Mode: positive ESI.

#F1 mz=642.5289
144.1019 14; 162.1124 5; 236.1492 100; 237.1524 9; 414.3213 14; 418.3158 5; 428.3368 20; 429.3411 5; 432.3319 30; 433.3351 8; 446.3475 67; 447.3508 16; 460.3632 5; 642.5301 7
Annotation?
Fragments are those of a DGTS or DGTA betaine lipid. Mass fits DGTS 27:0, C37H71NO7, as [M+H]+. RT 1316 s.
Annotated peaks: 144.1019: C7H14NO2+; 162.1124: C7H16NO3+; 236.1492: C10H22NO5+; 414.3213: C23H44NO5+; 418.3158: C22H44NO6+; 428.3368: C24H46NO5+; 432.3319: C23H46NO6+; 446.3475: C24H48NO6+; 460.3632: C25H50NO6+; 642.5301: C37H72NO7+ precursor

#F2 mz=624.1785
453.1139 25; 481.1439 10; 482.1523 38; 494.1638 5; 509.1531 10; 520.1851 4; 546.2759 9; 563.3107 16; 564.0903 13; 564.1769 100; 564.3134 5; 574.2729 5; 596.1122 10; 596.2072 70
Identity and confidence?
No confident match or formula. RT 1327 s.

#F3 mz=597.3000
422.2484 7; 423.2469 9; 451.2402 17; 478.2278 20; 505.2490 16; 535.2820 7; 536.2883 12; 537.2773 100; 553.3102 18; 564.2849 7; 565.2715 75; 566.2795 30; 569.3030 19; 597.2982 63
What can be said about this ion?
No annotation. RT 1328 s.

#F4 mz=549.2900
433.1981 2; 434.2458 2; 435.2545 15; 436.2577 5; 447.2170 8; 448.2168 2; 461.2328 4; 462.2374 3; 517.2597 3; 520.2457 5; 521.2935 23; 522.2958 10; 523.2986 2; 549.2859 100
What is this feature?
Unknown. RT 1334 s.

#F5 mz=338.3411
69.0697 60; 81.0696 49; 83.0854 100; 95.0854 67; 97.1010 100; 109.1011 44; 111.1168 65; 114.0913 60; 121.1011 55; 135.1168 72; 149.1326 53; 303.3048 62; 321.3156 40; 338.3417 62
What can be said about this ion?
[M+H]+ of FA 22:1 amide, C22H43NO; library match, given at the level the spectrum supports. Double-bond position and branching are not determined. RT 1337 s.
Annotated peaks: 69.0697: C5H9+; 81.0696: C6H9+; 83.0854: C6H11+; 95.0854: C7H11+; 97.1010: C7H13+; 109.1011: C8H13+; 111.1168: C8H15+; 114.0913: C6H12NO+; 121.1011: C9H13+; 135.1168: C10H15+; 149.1326: C11H17+; 303.3048: C22H39+ (H2O + NH3 lost); 321.3156: C22H41O+ (NH3 lost); 338.3417: C22H44NO+ precursor

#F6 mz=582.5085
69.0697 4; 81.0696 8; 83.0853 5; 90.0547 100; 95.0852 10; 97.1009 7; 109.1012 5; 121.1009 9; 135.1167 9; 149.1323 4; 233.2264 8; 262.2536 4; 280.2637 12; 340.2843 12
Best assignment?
Ion formula C35H68NO5+; adduct and structure open. Likely class: Carboxylic acids and derivatives. RT 1341 s.
Annotated peaks: 69.0697: C5H9+; 81.0696: C6H9+; 83.0853: C6H11+; 90.0547: C3H8NO2+; 95.0852: C7H11+; 97.1009: C7H13+; 109.1012: C8H13+; 121.1009: C9H13+; 135.1167: C10H15+; 149.1323: C11H17+; 233.2264: C17H29+; 262.2536: C18H32N+; 280.2637: C18H34NO+; 340.2843: C20H38NO3+

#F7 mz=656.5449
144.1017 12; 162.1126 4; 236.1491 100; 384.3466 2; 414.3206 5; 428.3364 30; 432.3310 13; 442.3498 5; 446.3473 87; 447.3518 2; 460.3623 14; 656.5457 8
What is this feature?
DGTS or DGTA betaine lipid; DGTS 28:0; C38H73NO7; [M+H]+. RT 1343 s.
Annotated peaks: 144.1017: C7H14NO2+; 162.1126: C7H16NO3+; 236.1491: C10H22NO5+; 414.3206: C23H44NO5+; 428.3364: C24H46NO5+; 432.3310: C23H46NO6+; 446.3473: C24H48NO6+; 460.3623: C25H50NO6+; 656.5457: C38H74NO7+ precursor

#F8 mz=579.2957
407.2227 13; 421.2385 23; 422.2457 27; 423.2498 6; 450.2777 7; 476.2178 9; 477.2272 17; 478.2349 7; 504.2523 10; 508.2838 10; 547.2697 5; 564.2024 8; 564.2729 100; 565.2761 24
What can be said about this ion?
C35H39N4O4+; most likely C35H38N4O4 as [M+H]+. No structure assigned. Likely class: Tetrapyrroles and derivatives. RT 1350 s.
Candidates for C35H38N4O4 [M+H]+, with the chance of each: CCC1=C(C)C2=NC1=CC1=C(C)C3=C(O)CC(=C4NC(=C(C)C5=NC(=C2)C(C(C)=O)=C5C)C(C)C4CCC(=O)OC)C3=N1: 0.12; CCC(O)=C1C2=NC(=C1C)C=C1NC(=C3CC(=O)C4=C(C)C(=CC5=NC(=C2)C(C)=C5CC)N=C34)C(CCC(=O)OC)C1C: 0.06; not listed: 0.82
Annotated peaks: 450.2777: C32H36NO+; 477.2272: C30H29N4O2+; 504.2523: C34H34NO3+ (CH5N3O lost); 508.2838: C34H38NO3+ (CHN3O lost); 547.2697: C34H35N4O3+ (CH4O lost); 564.2729: C34H36N4O4+•

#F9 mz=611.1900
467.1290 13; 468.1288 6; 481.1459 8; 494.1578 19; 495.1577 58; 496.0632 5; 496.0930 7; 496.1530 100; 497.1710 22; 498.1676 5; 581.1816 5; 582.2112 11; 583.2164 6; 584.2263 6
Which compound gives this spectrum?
Unknown. RT 1355 s.

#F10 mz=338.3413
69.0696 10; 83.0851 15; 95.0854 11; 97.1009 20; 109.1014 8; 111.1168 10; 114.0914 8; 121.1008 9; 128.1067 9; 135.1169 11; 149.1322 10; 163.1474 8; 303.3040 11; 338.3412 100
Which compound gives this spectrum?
FA 22:1 amide, C22H43NO, [M+H]+ (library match). Double-bond position and branching are not determined. RT 1361 s.
Annotated peaks: 69.0696: C5H9+; 83.0851: C6H11+; 95.0854: C7H11+; 97.1009: C7H13+; 109.1014: C8H13+; 111.1168: C8H15+; 114.0914: C6H12NO+; 121.1008: C9H13+; 128.1067: C7H14NO+; 135.1169: C10H15+; 149.1322: C11H17+; 163.1474: C12H19+; 303.3040: C22H39+ (H2O + NH3 lost); 338.3412: C22H44NO+ precursor

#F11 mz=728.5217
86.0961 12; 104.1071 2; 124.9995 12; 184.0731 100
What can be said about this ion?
Level 3: PC 32:3 | C40H74NO8P | [M+H]+. Sum composition; the individual chains are not resolved. RT 1364 s.
Annotated peaks: 86.0961: C5H12N+; 124.9995: C2H6O4P+; 184.0731: C5H15NO4P+

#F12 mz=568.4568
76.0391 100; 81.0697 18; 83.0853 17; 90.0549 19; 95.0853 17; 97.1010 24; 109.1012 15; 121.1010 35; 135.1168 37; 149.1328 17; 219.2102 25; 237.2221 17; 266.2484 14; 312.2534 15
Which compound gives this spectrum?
Ion formula C33H62NO6+; adduct and structure open. RT 1365 s.
Annotated peaks: 76.0391: C2H6NO2+; 81.0697: C6H9+; 83.0853: C6H11+; 90.0549: C3H8NO2+; 95.0853: C7H11+; 97.1010: C7H13+; 109.1012: C8H13+; 121.1010: C9H13+; 135.1168: C10H15+; 149.1328: C11H17+; 219.2102: C16H27+; 266.2484: C17H32NO+; 312.2534: C18H34NO3+

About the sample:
Source given for the study: environmental samples
Acquired on: Q Exactive
Preparation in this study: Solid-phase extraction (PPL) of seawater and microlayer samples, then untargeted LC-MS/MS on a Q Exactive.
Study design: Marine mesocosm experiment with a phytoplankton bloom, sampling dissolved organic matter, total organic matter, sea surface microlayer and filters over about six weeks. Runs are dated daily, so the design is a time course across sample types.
Setting: seaspray mesocosm
Material: total organic matter
Extract: solid-phase extraction (PPL)
Dataset: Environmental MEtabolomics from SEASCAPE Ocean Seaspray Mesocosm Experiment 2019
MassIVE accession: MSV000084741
